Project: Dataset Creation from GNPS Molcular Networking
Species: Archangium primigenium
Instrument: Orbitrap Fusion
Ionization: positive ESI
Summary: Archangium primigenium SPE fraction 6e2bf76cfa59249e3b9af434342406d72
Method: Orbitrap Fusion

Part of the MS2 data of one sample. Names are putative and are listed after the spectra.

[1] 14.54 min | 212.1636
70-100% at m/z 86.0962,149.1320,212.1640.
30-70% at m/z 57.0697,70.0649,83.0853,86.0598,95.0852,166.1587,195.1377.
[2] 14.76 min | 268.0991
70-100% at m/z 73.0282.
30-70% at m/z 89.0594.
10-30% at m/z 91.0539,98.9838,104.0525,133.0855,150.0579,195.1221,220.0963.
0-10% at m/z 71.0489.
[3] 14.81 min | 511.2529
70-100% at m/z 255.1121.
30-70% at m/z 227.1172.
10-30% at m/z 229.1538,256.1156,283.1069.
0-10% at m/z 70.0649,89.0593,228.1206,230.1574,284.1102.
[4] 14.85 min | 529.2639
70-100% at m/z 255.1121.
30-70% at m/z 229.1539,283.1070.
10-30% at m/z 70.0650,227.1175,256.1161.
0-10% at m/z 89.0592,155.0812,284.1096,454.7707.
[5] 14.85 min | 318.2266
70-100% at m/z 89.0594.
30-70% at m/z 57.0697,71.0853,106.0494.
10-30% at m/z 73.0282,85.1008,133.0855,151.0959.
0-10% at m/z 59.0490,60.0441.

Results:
1 (212.1636): The ion is C12H22NO2+.
Assigned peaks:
  212.1640 = precursor
  195.1377 = C12H19O2+ (NH3 lost)
  166.1587 = C11H20N+ (CH2O2 lost)
  149.1320 = C11H17+ (CH5NO2 lost)
  95.0852 = C7H11+
  86.0962 = C5H12N+
  86.0598 = C4H8NO+
  83.0853 = C6H11+
  70.0649 = C4H8N+
  57.0697 = C4H9+
2 (268.0991): C13H18NO3S+; most likely C13H17NO3S as [M+H]+. No structure assigned. Class: Carboxylic acids and derivatives.
Assigned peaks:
  220.0963 = C12H14NO3+ (CH4S lost)
  150.0579 = C5H12NO2S+
  104.0525 = C4H10NS+
  91.0539 = C7H7+
  73.0282 = C3H5O2+
  71.0489 = C4H7O+
3 (511.2529): C27H35N4O6+; most likely C27H34N4O6 as [M+H]+. No structure assigned.
Assigned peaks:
  283.1069 = C16H15N2O3+
  255.1121 = C15H15N2O2+
  229.1538 = C11H21N2O3+
  227.1172 = C14H15N2O+
  70.0649 = C4H8N+
4 (529.2639): The ion is C27H37N4O7+. This ion alone may not settle the call.
Assigned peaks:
  283.1070 = C16H15N2O3+
  255.1121 = C15H15N2O2+
  229.1539 = C11H21N2O3+
  227.1175 = C14H15N2O+
  155.0812 = C7H11N2O2+
  70.0650 = C4H8N+
5 (318.2266): C16H32NO5+; most likely C16H31NO5 as [M+H]+. No structure assigned.
Assigned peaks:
  151.0959 = C6H15O4+
  133.0855 = C6H13O3+
  106.0494 = C3H8NO3+
  89.0594 = C4H9O2+
  85.1008 = C6H13+
  73.0282 = C3H5O2+
  71.0853 = C5H11+
  60.0441 = C2H6NO+
  59.0490 = C3H7O+
  57.0697 = C4H9+
